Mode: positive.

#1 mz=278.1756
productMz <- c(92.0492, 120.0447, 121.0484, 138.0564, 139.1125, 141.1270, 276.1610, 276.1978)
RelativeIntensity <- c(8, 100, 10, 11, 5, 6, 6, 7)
ann <- c("C6H6N+", "C7H6NO+", NA, NA, "C9H15O+", "C9H17O+", NA, NA)
Best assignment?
Likely formula C16H23NO3 ([M+H]+, ion C16H24NO3+). Likely class: Benzene and substituted derivatives. It comes off at 11.7 min.
Ranked candidates for C16H23NO3 [M+H]+: 0.13 2-(nonanoylamino)benzoic acid, CCCCCCCCC(=O)Nc1ccccc1C(=O)O (in silico); 0.87 none of these

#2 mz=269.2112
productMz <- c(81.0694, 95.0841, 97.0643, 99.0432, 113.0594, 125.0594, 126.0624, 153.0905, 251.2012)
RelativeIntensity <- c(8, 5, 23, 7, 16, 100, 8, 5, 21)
ann <- c("C6H9+", NA, "C6H9O+", "C5H7O2+", "C6H9O2+", "C7H9O2+", NA, "C9H13O2+", "C16H27O2+ loss of H2O")
Best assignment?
The ion is C16H29O3+. It comes off at 12.9 min.

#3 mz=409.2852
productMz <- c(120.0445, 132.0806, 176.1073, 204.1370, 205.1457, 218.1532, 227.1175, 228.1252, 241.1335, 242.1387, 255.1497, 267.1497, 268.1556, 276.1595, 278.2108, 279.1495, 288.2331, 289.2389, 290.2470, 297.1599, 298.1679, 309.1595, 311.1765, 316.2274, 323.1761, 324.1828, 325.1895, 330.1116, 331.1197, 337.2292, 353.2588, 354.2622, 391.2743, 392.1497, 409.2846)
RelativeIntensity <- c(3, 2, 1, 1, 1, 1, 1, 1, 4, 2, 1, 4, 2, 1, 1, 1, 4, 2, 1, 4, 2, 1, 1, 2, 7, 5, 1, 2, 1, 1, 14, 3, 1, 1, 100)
ann <- c("C7H6NO+", "C9H10N+", "C11H14NO+", NA, NA, "C14H20NO+", "C14H15N2O+", NA, "C15H17N2O+", NA, "C16H19N2O+", "C17H19N2O+", NA, NA, "C17H28NO2+", "C18H19N2O+", "C19H30NO+", "C19H31NO+•", "C19H32NO+", "C18H21N2O2+", "C18H22N2O2+•", "C19H21N2O2+", "C19H23N2O2+ loss of C7H14", "C20H30NO2+ loss of C6H7N", "C20H23N2O2+ loss of C6H14", "C20H24N2O2+•", NA, NA, NA, NA, "C23H33N2O+ loss of C3H4O", NA, "C26H35N2O+ loss of H2O", NA, "C26H37N2O2+ (precursor)")
Annotation?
Likely formula C26H36N2O2 ([M+H]+, ion C26H37N2O2+). It comes off at 11.9 min.

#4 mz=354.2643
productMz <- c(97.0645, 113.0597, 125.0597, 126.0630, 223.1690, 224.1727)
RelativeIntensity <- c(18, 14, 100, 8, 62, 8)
ann <- c("C6H9O+", "C6H9O2+", "C7H9O2+", NA, "C14H23O2+", NA)
What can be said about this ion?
The ion is C20H36NO4+. It comes off at 11.9 min.

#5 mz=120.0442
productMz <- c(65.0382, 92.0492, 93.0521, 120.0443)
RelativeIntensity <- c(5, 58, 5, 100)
ann <- c("C5H5+ loss of C2HNO", "C6H6N+ loss of CO", NA, "C7H6NO+ (precursor)")
Identity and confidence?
Best structure, with high confidence: 2-Aminobenzoic acid, Nc1ccccc1C(=O)O (C7H7NO2, [M+H-H2O]+). It comes off at 10.7 min.
Ranked candidates for C7H7NO2 [M+H-H2O]+: 0.93 2-Aminobenzoic acid, Nc1ccccc1C(=O)O; 0.07 none of these

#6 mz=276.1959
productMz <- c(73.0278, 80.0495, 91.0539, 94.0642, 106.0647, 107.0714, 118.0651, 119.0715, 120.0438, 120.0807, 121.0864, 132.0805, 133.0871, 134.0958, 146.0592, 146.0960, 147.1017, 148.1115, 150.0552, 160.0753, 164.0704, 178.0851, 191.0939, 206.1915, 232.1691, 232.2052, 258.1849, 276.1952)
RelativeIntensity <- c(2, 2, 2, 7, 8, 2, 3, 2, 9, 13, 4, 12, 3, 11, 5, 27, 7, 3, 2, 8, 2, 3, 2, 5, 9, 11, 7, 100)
ann <- c("C3H5O2+", "C5H6N+", "C7H7+", "C6H8N+", "C7H8N+", NA, "C8H8N+", NA, "C7H6NO+", "C8H10N+", NA, "C9H10N+", NA, "C9H12N+", "C9H8NO+", "C10H12N+", NA, "C10H14N+", "C8H8NO2+", "C10H10NO+", "C9H10NO2+", NA, NA, NA, "C15H22NO+ loss of C2H4O", "C16H26N+ loss of CO2", "C17H24NO+ loss of H2O", "C17H26NO2+ (precursor)")
Identity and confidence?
The ion is C17H26NO2+. It comes off at 12.0 min.

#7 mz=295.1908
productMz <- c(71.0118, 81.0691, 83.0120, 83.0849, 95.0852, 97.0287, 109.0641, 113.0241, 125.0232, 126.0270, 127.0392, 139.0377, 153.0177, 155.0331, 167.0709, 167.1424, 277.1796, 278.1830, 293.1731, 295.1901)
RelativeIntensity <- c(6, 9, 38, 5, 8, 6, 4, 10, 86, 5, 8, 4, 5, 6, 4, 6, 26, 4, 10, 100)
ann <- c("C3H3O2+", "C6H9+", "C4H3O2+", "C6H11+", "C7H11+", "C5H5O2+", "C7H9O+", "C5H5O3+", "C6H5O3+", NA, "C6H7O3+", NA, "C7H5O4+", "C7H7O4+", "C9H11O3+", "C11H19O+", "C17H25O3+ loss of H2O", NA, NA, "C17H27O4+ (precursor)")
Best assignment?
Likely formula C17H26O4 ([M+H]+, ion C17H27O4+). It comes off at 11.2 min.

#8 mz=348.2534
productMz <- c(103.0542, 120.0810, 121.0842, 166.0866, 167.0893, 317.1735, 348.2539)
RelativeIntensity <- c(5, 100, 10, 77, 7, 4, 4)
ann <- c("C8H7+", "C8H10N+", NA, "C9H12NO2+", NA, NA, "C21H34NO3+ (precursor)")
Annotation?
The ion is C21H34NO3+. Likely class: Carboxylic acids and derivatives. It comes off at 12.9 min.

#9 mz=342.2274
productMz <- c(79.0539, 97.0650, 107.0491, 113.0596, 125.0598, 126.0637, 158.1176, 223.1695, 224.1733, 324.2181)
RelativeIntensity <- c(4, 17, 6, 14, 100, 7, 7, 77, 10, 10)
ann <- c("C6H7+", "C6H9O+", "C7H7O+", "C6H9O2+", "C7H9O2+", NA, "C8H16NO2+", "C14H23O2+", NA, "C18H30NO4+ loss of H2O")
Best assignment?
The ion is C18H32NO5+. It comes off at 9.9 min.

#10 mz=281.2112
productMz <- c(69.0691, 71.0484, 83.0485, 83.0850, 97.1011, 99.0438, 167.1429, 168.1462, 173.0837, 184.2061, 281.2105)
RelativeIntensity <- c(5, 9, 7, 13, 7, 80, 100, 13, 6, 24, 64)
ann <- c("C5H9+", "C4H7O+", "C5H7O+", "C6H11+", "C7H13+", "C5H7O2+", "C11H19O+", NA, NA, NA, "C17H29O3+ (precursor)")
Best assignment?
The ion is C17H29O3+. It comes off at 10.4 min.

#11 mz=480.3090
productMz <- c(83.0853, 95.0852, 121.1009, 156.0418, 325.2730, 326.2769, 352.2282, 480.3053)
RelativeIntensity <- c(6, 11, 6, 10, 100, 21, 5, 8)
ann <- c("C6H11+", "C7H11+", "C9H13+", "C3H11NO4P+", "C20H37O3+", NA, NA, "C23H47NO7P+ (precursor)")
Best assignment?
The ion is C23H47NO7P+. Likely class: Glycerophospholipids. It comes off at 11.4 min.

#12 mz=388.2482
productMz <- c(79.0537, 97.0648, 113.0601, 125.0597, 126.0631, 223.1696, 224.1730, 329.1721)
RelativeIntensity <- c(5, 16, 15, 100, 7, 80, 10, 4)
ann <- c("C6H7+", "C6H9O+", "C6H9O2+", "C7H9O2+", NA, "C14H23O2+", NA, NA)
What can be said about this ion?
Ion formula probably C23H34NO4+. It comes off at 12.2 min.

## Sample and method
Source: Burkholderia thailandensis
Acquired on: impact II
Material: bacterial culture extract
Tags: microbeMAAST, Burkholderia, Virbrio
